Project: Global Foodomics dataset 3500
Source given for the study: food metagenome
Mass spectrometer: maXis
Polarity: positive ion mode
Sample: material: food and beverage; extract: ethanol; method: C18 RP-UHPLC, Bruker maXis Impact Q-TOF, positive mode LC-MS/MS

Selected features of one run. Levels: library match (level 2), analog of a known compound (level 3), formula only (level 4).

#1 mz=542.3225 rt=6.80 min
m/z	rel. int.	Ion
104.109	315	C5H14NO+
146.983	161	C2H5NaO4P+
184.074	40
337.275	135
473.198	56
483.249	999	C23H41NaO7P+ loss of C3H9N
484.252	270
485.256	43
502.330	61
542.323	166
ID: C26H50NNaO7P+; most likely C26H50NO7P as [M+Na]+. No structure assigned. Likely class: Glycerophospholipids.

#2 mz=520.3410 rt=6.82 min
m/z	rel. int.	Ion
86.099	41
104.109	222	C5H14NO+
125.001	76	C2H6O4P+
184.074	999	C5H15NO4P+
185.078	64
502.330	41	C26H49NO6P+ loss of H2O
520.340	182	C26H51NO7P+ precursor
ID: LPC 18:2, C26H50NO7P, [M+H]+; lysophosphatidylcholine by its class-specific fragments.

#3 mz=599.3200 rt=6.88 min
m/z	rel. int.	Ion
155.012	114	C3H8O5P+
265.253	63	C18H33O+
339.291	999	C21H39O3+
340.294	245
ID: C27H52O12P+; most likely C27H51O12P as [M+H]+. No structure assigned.

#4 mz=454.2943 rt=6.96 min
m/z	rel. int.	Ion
155.011	56	C3H8O5P+
282.279	171	C18H36NO+
283.283	55
313.275	999	C19H37O3+
314.279	217
ID: Lipid: LPE 16:0 (C21H44NO7P, [M+H]+).

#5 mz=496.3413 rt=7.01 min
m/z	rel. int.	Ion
104.109	204	C5H14NO+
125.001	76	C2H6O4P+
184.074	999	C5H15NO4P+
185.078	59
313.275	57	C19H37O3+
478.331	42	C24H49NO6P+ loss of H2O
496.340	168	C24H51NO7P+ precursor
ID: LPC 16:0, C24H50NO7P, [M+H]+; lysophosphatidylcholine by its class-specific fragments.

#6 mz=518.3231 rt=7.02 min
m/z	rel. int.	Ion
104.109	290	C5H14NO+
146.984	194
184.075	83
313.275	243	C19H37O3+
314.275	59
459.248	999	C21H41NaO7P+ loss of C3H9N
460.253	285
461.247	43
478.333	72
518.322	193	C24H50NNaO7P+ precursor
ID: Level 3: C24H50NO7P | [M+Na]+ | LPC 16:0 or isomer.

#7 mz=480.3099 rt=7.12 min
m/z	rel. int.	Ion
308.297	147	C20H38NO+
339.290	999	C21H39O3+
340.294	240
461.205	74
ID: lysophosphatidylethanolamine; LPE 18:1; C23H46NO7P; [M+H]+.

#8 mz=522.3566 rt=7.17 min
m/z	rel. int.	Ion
104.109	215	C5H14NO+
125.001	63	C2H6O4P+
184.075	999	C5H15NO4P+
185.078	63
339.291	42	C21H39O3+
504.347	44	C26H51NO6P+ loss of H2O
522.357	214	C26H53NO7P+ precursor
ID: Level 3: LPC 18:1 | C26H52NO7P | [M+H]+. Double-bond position and branching are not determined.

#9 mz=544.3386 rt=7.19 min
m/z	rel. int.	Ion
86.098	43	C5H12N+
104.108	322	C5H14NO+
146.983	172	C2H5NaO4P+
184.073	44
339.291	180
485.265	999	C23H43NaO7P+ loss of C3H9N
486.267	279
504.347	81
541.326	42
544.337	157	C26H52NNaO7P+ precursor
ID: C26H52NO7P, [M+Na]+: LPC 18:1 or an isomer (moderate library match).

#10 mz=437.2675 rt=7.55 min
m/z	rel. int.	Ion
95.088	52
97.103	50
98.986	270	H4O4P+
109.103	69	C8H13+
111.119	58	C8H15+
121.102	81	C9H13+
135.118	64	C10H15+
149.134	66	C11H17+
155.012	386	C3H8O5P+
173.023	108	C3H10O6P+
247.244	47	C18H31+
265.254	122	C18H33O+
339.291	999	C21H39O3+ loss of H3PO4
340.294	243
341.301	51
ID: Tentative: LPA 18:1 (C21H41O7P, [M+H]+). Double-bond position and branching are not determined. Class: lysophosphatidic acid.

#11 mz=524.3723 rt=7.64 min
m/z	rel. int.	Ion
104.109	199	C5H14NO+
125.001	54	C2H6O4P+
184.075	999	C5H15NO4P+
185.078	58
341.307	46	C21H41O3+
506.361	48	C26H53NO6P+ loss of H2O
524.371	205	C26H55NO7P+ precursor
ID: Lipid: LPC 18:0 (C26H54NO7P, [M+H]+).

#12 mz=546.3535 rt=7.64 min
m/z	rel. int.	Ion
104.109	220
146.982	124	C2H5NaO4P+
341.308	80	C21H41O3+
487.281	999	C23H45NaO7P+ loss of C3H9N
488.284	268
489.286	56
506.363	42
546.352	175	C26H54NNaO7P+ precursor
ID: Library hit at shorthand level: LPC 18:0 | C26H54NO7P | [M+Na]+.

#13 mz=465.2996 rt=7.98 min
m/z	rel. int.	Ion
83.087	57	C6H11+
98.985	202	H4O4P+
127.017	230	C2H8O4P+
135.117	51	C10H15+
155.011	325	C3H8O5P+
183.043	321	C5H12O5P+
201.060	59
265.260	59
339.291	999	C21H39O3+
340.296	301
ID: C23H46O7P+; most likely C23H45O7P as [M+H]+. No structure assigned.
Ranked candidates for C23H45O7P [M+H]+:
  48% CCCCCCCCC=CCCCCCCCC(=O)OCC(O)COP(=O)(O)OCC
  19% CCCCCCCCC=CCCCCCCCC(=O)OCC(O)COP(=O)(OC)OC
  33% not listed

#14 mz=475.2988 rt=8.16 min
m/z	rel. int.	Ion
251.048	986	C12H12O4P+
252.052	126
307.111	999	C16H20O4P+
308.115	186
363.174	955	C20H28O4P+
364.176	228
419.235	103	C24H36O4P+ loss of C4H8
ID: C28H44O4P+; most likely C28H43O4P as [M+H]+. No structure assigned. Likely class: Organic phosphoric acids and derivatives.
Ranked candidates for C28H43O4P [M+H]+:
  30% bis(2,4-ditert-butylphenyl) hydrogen phosphate, CC(C)(C)c1ccc(OP(=O)(O)Oc2ccc(C(C)(C)C)cc2C(C)(C)C)c(C(C)(C)C)c1
  7% bis(2,6-ditert-butylphenyl) hydrogen phosphate, CC(C)(C)c1cccc(C(C)(C)C)c1OP(=O)(O)Oc1c(C(C)(C)C)cccc1C(C)(C)C
  4% CC(C)(C)CC(C)(C)c1ccc(OP(=O)(O)Oc2ccc(C(C)(C)CC(C)(C)C)cc2)cc1
  3% bis(3,5-ditert-butylphenyl) hydrogen phosphate, CC(C)(C)c1cc(OP(=O)(O)Oc2cc(C(C)(C)C)cc(C(C)(C)C)c2)cc(C(C)(C)C)c1
  56% not listed

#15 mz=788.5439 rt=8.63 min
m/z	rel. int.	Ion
184.074	842
185.074	64
263.238	61	C18H31O+
267.270	40	C18H35O+
337.276	47	C21H37O3+
341.308	47	C21H41O3+
350.266	53
603.537	999	C39H71O4+
604.538	554
605.544	146
ID: Fragments are those of a phosphatidylserine. Mass fits PS 36:2, C42H78NO10P, as [M+H]+.

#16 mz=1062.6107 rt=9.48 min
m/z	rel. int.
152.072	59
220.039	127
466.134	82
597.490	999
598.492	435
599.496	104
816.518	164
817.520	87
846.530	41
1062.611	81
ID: Not annotated.

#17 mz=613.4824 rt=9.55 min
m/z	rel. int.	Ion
95.088	66	C7H11+
121.100	106
133.102	90	C10H13+
135.119	79	C10H15+
145.104	74	C11H13+
147.118	88	C11H15+
149.133	115	C11H17+
159.117	74	C12H15+
173.131	88
259.207	105	C18H27O+
261.222	175	C18H29O+
333.245	71	C21H33O3+
335.259	409	C21H35O3+
336.262	101
337.274	139	C21H37O3+
521.435	66	C36H57O2+ loss of C3H8O3
595.473	122	C39H63O4+ loss of H2O
613.484	999	C39H65O5+ precursor
ID: C39H65O5+; most likely C39H64O5 as [M+H]+. No structure assigned.

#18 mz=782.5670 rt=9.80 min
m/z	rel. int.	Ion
146.983	363	C2H5NaO4P+
184.075	999
185.079	56
337.273	82	C19H38NaO3+
577.516	123
578.526	67
599.504	303
600.504	78	C36H67NNaO4+
723.494	255	C39H73NaO8P+ loss of C3H9N
724.495	129	C38H72NNaO8P+ loss of C4H10
725.495	48
782.567	384	C42H82NNaO8P+ precursor
ID: Ion formula C42H82NNaO8P+; adduct and structure open. Likely class: Glycerophospholipids.

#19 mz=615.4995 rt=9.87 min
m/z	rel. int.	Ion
109.103	91	C8H13+
121.102	83	C9H13+
123.118	101	C9H15+
135.120	96
147.117	85	C11H15+
149.135	123	C11H17+
161.134	80	C12H17+
261.222	249	C18H29O+
263.238	94	C18H31O+
335.259	361	C21H35O3+
337.274	400	C21H37O3+
338.280	125
339.292	103	C21H39O3+
541.461	92
597.489	225	C39H65O4+ loss of H2O
598.490	80
599.506	111
615.500	999	C39H67O5+ precursor
ID: Best ion formula, uncertain: C39H67O5+.

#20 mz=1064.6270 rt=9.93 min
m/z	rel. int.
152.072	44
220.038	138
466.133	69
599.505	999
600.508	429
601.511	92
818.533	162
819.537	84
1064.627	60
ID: Unassigned.

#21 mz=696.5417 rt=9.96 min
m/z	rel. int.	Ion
233.230	43
245.227	41	C18H29+
250.253	99	C17H32N+
262.254	999	C18H32N+
263.258	228
264.264	41
272.260	68	C16H34NO2+
280.265	103	C18H34NO+
504.483	54	C33H62NO2+
516.479	180	C34H62NO2+
517.478	57	C38H61+
518.492	76
534.488	60
597.485	58
696.537	55
ID: Ion formula C40H74NO8+; adduct and structure open. Likely class: Sphingolipids.

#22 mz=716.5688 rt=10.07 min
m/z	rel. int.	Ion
135.117	46	C10H15+
184.073	78
262.253	95
264.268	128
272.261	134	C16H34NO2+
282.283	244	C18H36NO+
283.284	46
518.493	86	C34H64NO2+
536.505	999	C34H66NO3+
537.508	387
538.515	79
554.516	318	C34H68NO4+
555.517	115
556.518	74
579.534	101
ID: C40H78NO9+; most likely C40H77NO9 as [M+H]+. No structure assigned. Likely class: Sphingolipids.

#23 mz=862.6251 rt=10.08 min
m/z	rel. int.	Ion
252.269	89	C17H34N+
264.269	999	C18H34N+
265.273	245
282.281	157	C18H36NO+
284.000	52
490.499	46	C33H64NO+
502.500	148	C34H64NO+
503.502	59
520.510	812	C34H66NO2+
521.514	260
522.515	60
844.614	146
845.619	75
ID: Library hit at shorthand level: Hex2Cer 18:1;O2/16:0 | C46H87NO13 | [M+H]+. Double-bond positions are not determined. Compound class: dihexosylceramide.

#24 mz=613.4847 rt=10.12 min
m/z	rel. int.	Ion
109.104	99
123.117	110	C9H15+
133.104	84
135.117	99	C10H15+
147.117	96	C11H15+
149.135	162
161.134	91	C12H17+
259.205	114
261.223	190	C18H29O+
333.241	131
335.260	514	C21H35O3+
336.265	153
539.450	97	C36H59O3+ loss of C3H6O2
595.474	212	C39H63O4+ loss of H2O
596.482	89
611.426	218
611.925	90
613.484	999	C39H65O5+ precursor
ID: C39H65O5+; most likely C39H64O5 as [M+H]+. No structure assigned. Likely class: Glycerolipids.

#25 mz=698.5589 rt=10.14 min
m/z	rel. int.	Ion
250.254	63	C17H32N+
262.254	999	C18H32N+
263.257	192
280.264	184	C18H34NO+
500.484	83	C34H62NO+
518.496	177	C34H64NO2+
519.497	82
680.544	88
ID: C40H76NO8+; most likely C40H75NO8 as [M+H]+. No structure assigned. Likely class: Sphingolipids.

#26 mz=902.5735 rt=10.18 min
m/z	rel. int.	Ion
188.093	79	C8H14NO4+
220.038	64	C7H11NO5P+
263.238	59	C18H31O+
304.080	55
599.504	999
600.507	434
601.511	109
818.532	55
ID: Ion formula C47H85NO13P+; adduct and structure open.

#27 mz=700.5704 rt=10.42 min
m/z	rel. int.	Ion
252.270	111	C17H34N+
264.270	999	C18H34N+
265.273	199
282.281	136	C18H36NO+
502.500	63	C34H64NO+
520.510	146	C34H66NO2+
521.511	62
682.561	67
683.567	44
ID: Head-group and chain ions give hexosylceramide: HexCer 18:1;O2/16:0, C40H77NO8, [M+H]+.

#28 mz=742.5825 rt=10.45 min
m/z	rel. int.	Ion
195.004	48
245.227	41	C18H29+
250.254	111	C17H32N+
262.254	999	C18H32N+
263.257	198
280.265	145	C18H34NO+
300.292	51	C18H38NO2+
532.510	51	C35H66NO2+
544.510	227
545.512	92
546.523	54
562.520	178	C36H68NO3+
563.525	79
605.552	162	C39H73O4+
724.572	78
ID: C42H80NO9+; most likely C42H79NO9 as [M+H]+. No structure assigned. Likely class: Sphingolipids.

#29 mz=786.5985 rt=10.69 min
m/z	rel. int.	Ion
184.074	999	C5H15NO4P+
185.078	80
605.552	142
608.561	103
626.572	56
786.600	96	C44H85NO8P+ precursor
ID: PC 36:2, C44H84NO8P, [M+H]+; phosphatidylcholine by its class-specific fragments.
